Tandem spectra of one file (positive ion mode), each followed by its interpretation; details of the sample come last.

spec = Spectrum(spectrumId="S1", precursor=252.1231, precursorCharge="1+", mz=[60.0443, 105.0697, 110.0361, 123.0439, 129.0697, 133.0647, 151.0753, 157.0647, 175.0754], y=[3, 15, 2, 88, 4, 10, 100, 6, 13], annotation=["", "C8H9+", "", "C7H7O2+", "", "C9H9O+", "C9H11O2+", "C11H9O+", "C11H11O2+"])
Call: Composition C13H18NO4+; not identified further. Class: Phenol esters. Confidence 1.00. RT 9.4 min.

spec = Spectrum(spectrumId="S2", precursor=235.0967, precursorCharge="1+", mz=[55.0177, 105.0696, 110.0360, 123.0439, 129.0698, 133.0647, 151.0754, 157.0648, 175.0757], y=[2, 28, 6, 100, 10, 11, 42, 5, 8], annotation=["", "C8H9+", "", "C7H7O2+", "C10H9+", "C9H9O+", "C9H11O2+", "C11H9O+", "C11H11O2+"])
Call: Composition C13H15O4+; not identified further. Confidence 1.00. RT 9.4 min.

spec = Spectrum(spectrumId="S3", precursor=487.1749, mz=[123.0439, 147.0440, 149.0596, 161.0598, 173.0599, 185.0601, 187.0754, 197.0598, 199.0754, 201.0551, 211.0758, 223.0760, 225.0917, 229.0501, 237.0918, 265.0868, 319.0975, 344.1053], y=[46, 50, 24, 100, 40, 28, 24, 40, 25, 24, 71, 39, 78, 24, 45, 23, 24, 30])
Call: No annotation. RT 9.4 min.

spec = Spectrum(spectrumId="S4", precursor=299.0916, precursorCharge="1+", mz=[115.0542, 131.0492, 156.0568, 169.0650, 170.0726, 184.0518, 197.0595, 198.0673, 213.0547, 225.0547, 226.0626, 227.0703, 237.0547, 241.0495, 243.0652, 255.0651, 271.0964, 299.0912], y=[18, 55, 19, 17, 36, 34, 20, 31, 38, 20, 16, 100, 22, 75, 31, 42, 61, 36], annotation=["C9H7+", "C9H7O+", "C11H8O+•", "C12H9O+", "C12H10O+•", "C12H8O2+•", "C13H9O2+", "C13H10O2+•", "C13H9O3+", "C14H9O3+", "C14H10O3+•", "C14H11O3+", "C15H9O3+", "C14H9O4+", "C14H11O4+", "C15H11O4+", "C16H15O4+", "C17H15O5+ precursor"])
Call: Composition C17H15O5+; not identified further. Confidence 0.99. RT 9.5 min.

spec = Spectrum(spectrumId="S5", precursor=237.1123, precursorCharge="1+", mz=[65.0384, 67.0540, 68.9969, 71.0125, 79.0541, 83.0489, 91.0540, 93.0333, 95.0490, 107.0490, 111.0439, 119.0490, 123.0441, 135.0441, 137.0599, 147.0441, 163.0391, 163.0753], y=[24, 96, 100, 8, 9, 6, 17, 65, 7, 14, 6, 21, 7, 24, 5, 5, 19, 7], annotation=["C5H5+", "C5H7+", "C3HO2+", "C3H3O2+", "C6H7+", "C5H7O+", "C7H7+", "C6H5O+", "C6H7O+", "C7H7O+", "C6H7O2+", "C8H7O+", "C7H7O2+", "C8H7O2+", "C8H9O2+", "C9H7O2+", "C9H7O3+", "C10H11O2+"])
Call: Likely formula C13H16O4 ([M+H]+, ion C13H17O4+). Confidence 0.96. RT 9.6 min.

spec = Spectrum(spectrumId="S6", precursor=285.0761, precursorCharge="1+", mz=[83.0126, 98.9611, 115.9640, 116.9721, 123.0440, 155.0492, 155.0855, 165.0699, 173.0598, 183.0809, 193.0650, 197.0596, 201.0548, 211.0758, 220.9883, 221.0604, 239.0707, 242.0573], y=[100, 14, 16, 9, 30, 15, 11, 20, 20, 12, 12, 10, 56, 68, 8, 15, 28, 12], annotation=["C4H3O2+", "", "", "", "C7H7O2+", "C11H7O+", "C12H11+", "C13H9+", "C11H9O2+", "C13H11O+", "C14H9O+", "C13H9O2+", "C12H9O3+", "C14H11O2+", "", "C15H9O2+", "C15H11O3+", "C14H10O4+•"])
Call: Composition C16H13O5+; not identified further. Confidence 1.00. RT 9.7 min.

spec = Spectrum(spectrumId="S7", precursor=301.1800, precursorCharge="1+", mz=[67.0540, 69.0697, 81.0697, 83.0490, 91.0540, 93.0697, 105.0697, 107.0854, 119.0490, 119.0854, 131.0855, 133.1011, 143.0856, 157.1012, 169.1013, 171.1170, 181.1014, 195.1169], y=[34, 49, 42, 37, 37, 84, 100, 74, 66, 42, 53, 66, 56, 42, 52, 56, 43, 47], annotation=["C5H7+", "C5H9+", "C6H9+", "C5H7O+", "C7H7+", "C7H9+", "C8H9+", "C8H11+", "C8H7O+", "C9H11+", "C10H11+", "C10H13+", "C11H11+", "C12H13+", "C13H13+", "C13H15+", "C14H13+", "C15H15+"])
Call: Composition C19H25O3+; not identified further. Confidence 1.00. RT 9.8 min.

spec = Spectrum(spectrumId="S8", precursor=269.0812, precursorCharge="1+", mz=[71.0126, 103.0543, 131.0490, 153.0702, 167.0857, 177.0700, 181.0653, 195.0807, 198.0676, 199.0757, 205.0653, 213.0548, 213.0913, 223.0758, 226.0630, 241.0864, 251.0705, 269.0815], y=[14, 16, 14, 10, 62, 22, 17, 82, 10, 26, 26, 45, 32, 100, 11, 95, 39, 31], annotation=["", "", "C9H7O+", "C12H9+", "C13H11+", "C14H9+", "C13H9O+", "C14H11O+", "", "C13H11O2+", "C15H9O+", "C13H9O3+", "C14H13O2+", "C15H11O2+", "", "C15H13O3+", "C16H11O3+", "C16H13O4+ precursor"])
Call: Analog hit: 1,3,6,8-Tetrahydroxynaphthalene | Oc1cc(O)c2c(O)cc(O)cc2c1 | [M+H]+ | delta +76.0313 | +C6H4. That gives C16H12O4 ([M+H]+). The link is tentative. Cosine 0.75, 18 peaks. RT 9.8 min.

spec = Spectrum(spectrumId="S9", precursor=287.0919, precursorCharge="1+", mz=[68.9970, 167.0861, 171.0808, 181.0650, 183.0812, 185.0605, 195.0808, 199.0757, 205.0652, 213.0550, 213.0916, 223.0759, 228.0423, 241.0867, 245.0452, 246.0535, 251.0709, 269.0816], y=[13, 23, 18, 17, 13, 9, 55, 21, 17, 27, 30, 100, 20, 89, 28, 18, 78, 54], annotation=["C3HO2+", "C13H11+", "C12H11O+", "C13H9O+", "C13H11O+", "", "C14H11O+", "C13H11O2+", "C15H9O+", "C13H9O3+", "C14H13O2+", "C15H11O2+", "C13H8O4+•", "", "C13H9O5+", "", "C16H11O3+", ""])
Call: Likely formula C16H14O5 ([M+H]+, ion C16H15O5+). Confidence 0.94. RT 9.8 min.

spec = Spectrum(spectrumId="S10", precursor=417.1697, precursorCharge="1+", mz=[123.0439, 161.0598, 175.0756, 193.1013, 197.0598, 198.0676, 199.0754, 211.0758, 221.0967, 225.0916, 226.0630, 227.0708, 239.1073, 240.1151, 249.0916, 267.1021, 268.1100, 375.1236], y=[32, 88, 25, 40, 37, 76, 37, 47, 80, 62, 59, 100, 83, 33, 36, 44, 48, 62], annotation=["C7H7O2+", "C10H9O2+", "C11H11O2+", "C15H13+", "C13H9O2+", "C13H10O2+•", "C13H11O2+", "C14H11O2+", "C16H13O+", "C15H13O2+", "C14H10O3+•", "C14H11O3+", "C16H15O2+", "C16H16O2+•", "C17H13O2+", "C17H15O3+", "C17H16O3+•", "C23H19O5+"])
Call: Likely formula C26H24O5 ([M+H]+, ion C26H25O5+). Confidence 0.92. RT 9.9 min.

spec = Spectrum(spectrumId="S11", precursor=371.1490, precursorCharge="1+", mz=[103.0540, 105.0696, 106.0411, 111.0439, 121.0647, 123.0439, 131.0491, 133.0647, 135.0440, 147.0441, 149.0598, 161.0598, 163.0390, 163.0754, 175.0757, 177.0549, 187.0757, 215.0709], y=[21, 23, 12, 9, 15, 33, 45, 88, 36, 26, 100, 33, 28, 14, 18, 98, 14, 14], annotation=["C8H7+", "C8H9+", "C7H6O+•", "C6H7O2+", "C8H9O+", "C7H7O2+", "C9H7O+", "C9H9O+", "C8H7O2+", "C9H7O2+", "C9H9O2+", "C10H9O2+", "C9H7O3+", "C10H11O2+", "C11H11O2+", "C10H9O3+", "C12H11O2+", "C13H11O3+"])
Call: Composition C21H23O6+; not identified further. Confidence 0.97. RT 9.9 min.

spec = Spectrum(spectrumId="S12", precursor=299.0917, precursorCharge="1+", mz=[115.0543, 131.0493, 132.0571, 156.0570, 157.0649, 170.0729, 184.0522, 185.0599, 198.0676, 208.0521, 225.0551, 226.0628, 227.0706, 237.0550, 244.0370, 255.0655, 271.0970, 299.0919], y=[12, 8, 7, 15, 7, 29, 27, 8, 24, 9, 8, 16, 100, 23, 8, 47, 8, 10], annotation=["C9H7+", "C9H7O+", "", "C11H8O+•", "C11H9O+", "C12H10O+•", "C12H8O2+•", "C12H9O2+", "C13H10O2+•", "", "C14H9O3+", "C14H10O3+•", "C14H11O3+", "C15H9O3+", "", "C15H11O4+", "C16H15O4+", "C17H15O5+ precursor"])
Call: Composition C17H15O5+; not identified further. Confidence 1.00. RT 10.0 min.

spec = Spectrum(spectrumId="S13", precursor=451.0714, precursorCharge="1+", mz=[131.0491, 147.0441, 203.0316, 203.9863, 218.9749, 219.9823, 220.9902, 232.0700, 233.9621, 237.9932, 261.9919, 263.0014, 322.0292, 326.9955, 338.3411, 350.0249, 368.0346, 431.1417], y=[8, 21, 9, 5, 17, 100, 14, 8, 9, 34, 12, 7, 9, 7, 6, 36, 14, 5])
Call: Unassigned. RT 10.0 min.

spec = Spectrum(spectrumId="S14", precursor=434.2177, precursorCharge="1+", mz=[107.0492, 123.0441, 131.0492, 137.0598, 143.0492, 147.0441, 148.0520, 149.0598, 151.0755, 161.0598, 163.0755, 165.0549, 175.0756, 177.0913, 201.0911, 270.0891, 293.1177, 311.1282], y=[16, 100, 13, 34, 24, 60, 13, 35, 22, 7, 25, 7, 36, 22, 38, 27, 19, 8], annotation=["C7H7O+", "C7H7O2+", "C9H7O+", "C8H9O2+", "C10H7O+", "C9H7O2+", "C9H8O2+•", "C9H9O2+", "C9H11O2+", "C10H9O2+", "C10H11O2+", "C9H9O3+", "C11H11O2+", "C11H13O2+", "C13H13O2+", "C16H14O4+•", "", ""])
Call: Likely formula C23H28O7 ([M+NH4]+, ion C23H32NO7+). Confidence 0.99. RT 10.1 min.

spec = Spectrum(spectrumId="S15", precursor=357.1697, precursorCharge="1+", mz=[69.0333, 103.0541, 117.0698, 123.0440, 131.0491, 137.0598, 143.0491, 145.0648, 147.0440, 148.0518, 149.0594, 151.0756, 161.0598, 163.0755, 175.0756, 177.0914, 201.0915, 219.0659], y=[10, 9, 15, 100, 16, 17, 12, 17, 15, 8, 22, 9, 9, 7, 11, 28, 8, 9], annotation=["C4H5O+", "C8H7+", "C9H9+", "C7H7O2+", "C9H7O+", "C8H9O2+", "C10H7O+", "C10H9O+", "C9H7O2+", "", "C9H9O2+", "C9H11O2+", "C10H9O2+", "C10H11O2+", "C11H11O2+", "C11H13O2+", "C13H13O2+", ""])
Call: Composition C21H25O5+; not identified further. Confidence 0.93. RT 10.1 min.

spec = Spectrum(spectrumId="S16", precursor=443.1490, precursorCharge="1+", mz=[123.0440, 131.0492, 145.0648, 147.0441, 149.0596, 159.0805, 161.0598, 175.0754, 201.0550, 219.0807, 237.0913, 249.0921, 255.0660, 265.0863, 269.0813, 277.0869, 293.0815, 295.0974], y=[69, 36, 46, 52, 21, 100, 56, 23, 23, 18, 27, 21, 27, 39, 23, 27, 25, 25], annotation=["C7H7O2+", "C9H7O+", "C10H9O+", "C9H7O2+", "C9H9O2+", "C11H11O+", "C10H9O2+", "C11H11O2+", "C12H9O3+", "C16H11O+", "C16H13O2+", "", "", "C17H13O3+", "C16H13O4+", "", "C18H13O4+", ""])
Call: Likely formula C27H22O6 ([M+H]+, ion C27H23O6+). Confidence 0.93. RT 10.1 min.
Possible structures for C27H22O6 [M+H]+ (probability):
- Mulberrofuran H, CC12C=C(c3c(O)cc(-c4cc5ccc(O)cc5o4)cc3O)CC(C1)c1ccc(O)cc1O2 (0.15)
- other (0.85)

spec = Spectrum(spectrumId="S17", precursor=187.0755, precursorCharge="1+", mz=[55.9342, 72.9369, 77.9406, 90.9474, 91.0540, 100.9566, 118.9672, 119.0490, 119.9751, 128.0619, 129.0697, 131.0854, 141.0699, 144.0570, 147.0805, 157.0648, 159.0805, 187.0756], y=[91, 28, 21, 36, 71, 73, 51, 44, 25, 58, 100, 76, 42, 23, 23, 27, 86, 29], annotation=["", "", "", "", "C7H7+", "", "", "C8H7O+", "", "C10H8+•", "C10H9+", "C10H11+", "C11H9+", "C10H8O+•", "", "C11H9O+", "C11H11O+", "C12H11O2+ precursor"])
Call: Composition C12H11O2+; not identified further. Confidence 0.98. RT 10.2 min.

spec = Spectrum(spectrumId="S18", precursor=277.0862, precursorCharge="1+", mz=[68.9968, 103.0540, 131.0491, 147.0442, 178.0773, 179.0856, 191.0853, 193.1013, 202.0782, 203.0856, 206.0525, 207.0793, 221.0966, 231.0809, 234.0678, 249.0912, 259.0756, 277.0863], y=[19, 58, 24, 23, 14, 44, 25, 16, 20, 100, 15, 12, 18, 82, 18, 39, 18, 32], annotation=["C3HO2+", "C8H7+", "C9H7O+", "C9H7O2+", "C14H10+•", "C14H11+", "C15H11+", "C15H13+", "C16H10+•", "C16H11+", "", "C15H11O+", "C16H13O+", "C17H11O+", "C16H10O2+•", "C17H13O2+", "C18H11O2+", "C18H13O3+ precursor"])
Call: Composition C18H13O3+; not identified further. Confidence 1.00. RT 10.2 min.

spec = Spectrum(spectrumId="S19", precursor=425.1963, precursorCharge="1+", mz=[123.0439, 131.0489, 135.0439, 143.0854, 147.0439, 148.0518, 149.0596, 157.0646, 159.0803, 161.0596, 163.0389, 171.0805, 173.0598, 175.0755, 187.0754, 189.0910, 199.0752, 321.1122], y=[68, 20, 17, 19, 100, 49, 31, 20, 17, 20, 32, 28, 24, 26, 39, 27, 13, 16], annotation=["C7H7O2+", "C9H7O+", "C8H7O2+", "C11H11+", "C9H7O2+", "C9H8O2+•", "C9H9O2+", "C11H9O+", "C11H11O+", "C10H9O2+", "C9H7O3+", "C12H11O+", "C11H9O2+", "C11H11O2+", "C12H11O2+", "C12H13O2+", "C13H11O2+", "C20H17O4+"])
Call: Composition C25H29O6+; not identified further. Confidence 1.00. RT 10.2 min.

spec = Spectrum(spectrumId="S20", precursor=315.1230, precursorCharge="1+", mz=[68.9970, 91.0542, 115.0541, 116.0619, 117.0699, 119.0490, 123.0441, 133.0649, 137.0598, 147.0807, 148.0885, 157.0648, 162.0677, 175.0756, 185.0598, 226.0629, 227.0712, 241.0867], y=[12, 16, 8, 10, 33, 10, 8, 12, 15, 39, 100, 8, 7, 9, 7, 14, 8, 7], annotation=["C3HO2+", "C7H7+", "C9H7+", "", "C9H9+", "C8H7O+", "C7H7O2+", "C9H9O+", "C8H9O2+", "C10H11O+", "C10H12O+•", "C11H9O+", "", "C11H11O2+", "C12H9O2+", "C14H10O3+•", "", ""])
Call: Likely formula C18H18O5 ([M+H]+, ion C18H19O5+). Confidence 0.85. RT 10.2 min.

spec = Spectrum(spectrumId="S21", precursor=337.1069, precursorCharge="1+", mz=[68.9971, 161.0596, 165.0699, 167.0857, 183.0806, 193.0648, 195.0805, 207.0805, 211.0755, 221.0600, 235.0756, 239.0703, 253.0860, 262.0625, 263.0703, 263.1064, 267.0653, 281.0811], y=[48, 14, 14, 91, 27, 16, 29, 37, 62, 21, 100, 99, 26, 39, 40, 18, 26, 17], annotation=["C3HO2+", "C10H9O2+", "C13H9+", "C13H11+", "C13H11O+", "C14H9O+", "C14H11O+", "C15H11O+", "C14H11O2+", "C15H9O2+", "C16H11O2+", "C15H11O3+", "C16H13O3+", "C17H10O3+•", "C17H11O3+", "C18H15O2+", "C16H11O4+", "C17H13O4+"])
Call: Composition C20H17O5+; not identified further. Confidence 0.96. RT 10.3 min.

spec = Spectrum(spectrumId="S22", precursor=153.0546, precursorCharge="1+", mz=[53.0021, 54.0462, 65.0384, 67.0540, 68.9969, 69.0333, 70.9415, 79.0539, 82.0411, 85.0282, 88.9521, 93.0333, 95.0489, 97.0646, 110.0360, 125.0595, 138.0312, 153.0545], y=[31, 8, 55, 26, 8, 50, 22, 10, 47, 100, 10, 21, 8, 43, 47, 41, 20, 19], annotation=["C3HO+", "", "C5H5+", "C5H7+", "C3HO2+", "C4H5O+", "", "C6H7+", "", "C4H5O2+", "", "C6H5O+", "C6H7O+", "C6H9O+", "C6H6O2+•", "C7H9O2+", "C7H6O3+•", "C8H9O3+ precursor"])
Call: Composition C8H9O3+; not identified further. Confidence 1.00. RT 10.3 min.

spec = Spectrum(spectrumId="S23", precursor=251.1279, precursorCharge="1+", mz=[57.0701, 68.9973, 69.0701, 79.0545, 81.0702, 93.0703, 97.0653, 107.0496, 107.0861, 119.0862, 121.0657, 121.1019, 135.0448, 135.1175, 149.0607, 149.1334, 159.1178, 177.1288], y=[100, 14, 15, 5, 35, 5, 19, 3, 5, 4, 4, 4, 5, 3, 9, 3, 7, 10], annotation=["C4H9+", "C3HO2+", "C5H9+", "C6H7+", "C6H9+", "C7H9+", "C6H9O+", "", "C8H11+", "", "", "", "C8H7O2+", "", "", "", "", ""])
Call: Likely formula C14H18O4 ([M+H]+, ion C14H19O4+). Confidence 0.99. RT 10.3 min.
Possible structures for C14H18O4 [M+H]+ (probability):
- 3,6-ditert-butylfuro[3,2-b]furan-2,5-dione, CC(C)(C)C1=C2OC(=O)C(C(C)(C)C)=C2OC1=O (0.10)
- 1,4-ditert-butylfuro[3,4-c]furan-3,6-dione, CC(C)(C)C1=C2C(=O)OC(C(C)(C)C)=C2C(=O)O1 (0.07)
- C=CC1(C)COC(=O)C12OC(C(C)CC)=CC2=O (0.06)
- other (0.77)

spec = Spectrum(spectrumId="S24", precursor=341.1382, precursorCharge="1+", mz=[91.0543, 103.0543, 119.0493, 123.0441, 129.0700, 131.0493, 133.0650, 135.0442, 137.0599, 145.0650, 147.0442, 148.0521, 149.0599, 157.0649, 161.0599, 163.0391, 165.0549, 185.0600], y=[8, 59, 15, 100, 6, 92, 9, 37, 7, 6, 54, 8, 37, 6, 9, 21, 6, 18], annotation=["C7H7+", "C8H7+", "C8H7O+", "C7H7O2+", "C10H9+", "C9H7O+", "C9H9O+", "C8H7O2+", "", "C10H9O+", "C9H7O2+", "", "C9H9O2+", "C11H9O+", "C10H9O2+", "", "", "C12H9O2+"])
Call: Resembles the [M+H]+ spectrum of hirsutanone (O=C(C=CCCc1ccc(O)c(O)c1)CCc1ccc(O)c(O)c1, m/z 329.1384); the precursor differs by +C. Ion C20H21O5+, neutral C20H20O5. The formula is firmer than the structure. RT 10.4 min.

spec = Spectrum(spectrumId="S25", precursor=265.0861, precursorCharge="1+", mz=[55.0177, 57.0697, 105.0335, 167.0853, 173.0598, 181.1014, 189.0716, 190.0779, 191.0856, 201.0700, 209.0963, 218.0721, 219.0808, 237.0914, 247.0755, 247.1027, 250.0627, 265.0862], y=[5, 3, 4, 5, 23, 4, 3, 6, 72, 6, 7, 4, 100, 28, 41, 4, 13, 16], annotation=["", "", "", "C13H11+", "", "C14H13+", "", "", "C15H11+", "C16H9+", "C15H13O+", "", "C16H11O+", "C16H13O2+", "C17H11O2+", "", "C16H10O3+•", "C17H13O3+ precursor"])
Call: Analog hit: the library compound | C=C1COc2c1c(O)c(O)c1c2ccc2c(C)cccc21 | [M+H]+ | delta -14.0157 | -CH2. Ion C17H13O3+, neutral C17H12O3. The scaffold is a hypothesis. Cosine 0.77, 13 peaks. RT 10.5 min.

spec = Spectrum(spectrumId="S26", precursor=149.0598, precursorCharge="1+", mz=[53.0388, 55.0181, 65.0388, 67.0545, 68.9429, 79.0545, 86.9932, 91.0546, 95.0496, 95.0859, 100.0248, 103.0547, 105.0038, 105.0704, 107.0497, 108.0576, 123.0447, 133.0657], y=[3, 4, 2, 7, 4, 65, 3, 7, 28, 4, 4, 33, 5, 100, 3, 3, 9, 13], annotation=["", "", "", "C5H7+", "", "C6H7+", "", "C7H7+", "C6H7O+", "", "", "C8H7+", "", "C8H9+", "", "", "C7H7O2+", ""])
Call: Composition C9H9O2+; not identified further. Confidence 1.00. RT 10.6 min.

spec = Spectrum(spectrumId="S27", precursor=353.2686, precursorCharge="1+", mz=[67.0541, 79.0541, 81.0698, 91.0541, 93.0698, 95.0855, 105.0699, 107.0855, 109.1012, 119.0855, 121.1012, 123.1170, 131.0855, 133.1014, 135.1170, 145.1015, 149.1327, 173.1328], y=[76, 34, 100, 17, 58, 76, 19, 37, 40, 16, 39, 19, 23, 15, 38, 19, 23, 15], annotation=["C5H7+", "C6H7+", "C6H9+", "C7H7+", "C7H9+", "C7H11+", "C8H9+", "C8H11+", "C8H13+", "C9H11+", "C9H13+", "C9H15+", "C10H11+", "C10H13+", "C10H15+", "C11H13+", "C11H17+", "C13H17+"])
Call: [M+H]+ of MG 18:3, C21H36O4. Confidence 0.93. RT 10.6 min.

spec = Spectrum(spectrumId="S28", precursor=163.0754, precursorCharge="1+", mz=[77.0390, 79.0545, 80.9307, 89.0389, 91.0547, 95.0496, 98.9411, 103.0547, 105.0703, 107.0497, 115.0548, 117.0705, 131.0501, 135.0449, 145.0658, 163.0768], y=[4, 12, 4, 3, 22, 8, 3, 55, 3, 11, 34, 100, 8, 4, 35, 3], annotation=["", "C6H7+", "", "", "C7H7+", "C6H7O+", "", "C8H7+", "", "C7H7O+", "C9H7+", "C9H9+", "", "", "", "C10H11O2+ precursor"])
Call: Composition C10H11O2+; not identified further. Confidence 1.00. RT 10.6 min.

spec = Spectrum(spectrumId="S29", precursor=177.0911, precursorCharge="1+", mz=[55.9346, 79.0545, 91.0546, 93.0703, 95.0495, 103.0547, 105.0704, 115.0549, 116.0627, 117.0705, 119.0499, 119.0864, 121.0655, 131.0864, 133.0656, 134.0736, 145.0658, 162.0688], y=[3, 4, 42, 3, 3, 7, 3, 35, 5, 100, 3, 3, 18, 4, 5, 4, 26, 3], annotation=["", "", "C7H7+", "", "", "C8H7+", "", "C9H7+", "", "C9H9+", "", "", "C8H9O+", "", "C9H9O+", "", "", ""])
Call: Composition C11H13O2+; not identified further. May be an in-source fragment. Confidence 0.96. RT 10.6 min.

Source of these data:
Source: Piper
Mass spectrometer: Orbitrap ID-X
Preparation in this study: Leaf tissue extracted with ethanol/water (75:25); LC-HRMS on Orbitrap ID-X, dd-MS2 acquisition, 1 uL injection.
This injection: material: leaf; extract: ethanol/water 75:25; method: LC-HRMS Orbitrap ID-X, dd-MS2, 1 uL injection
Study: Piper Plants LC-HRMS Screening
MassIVE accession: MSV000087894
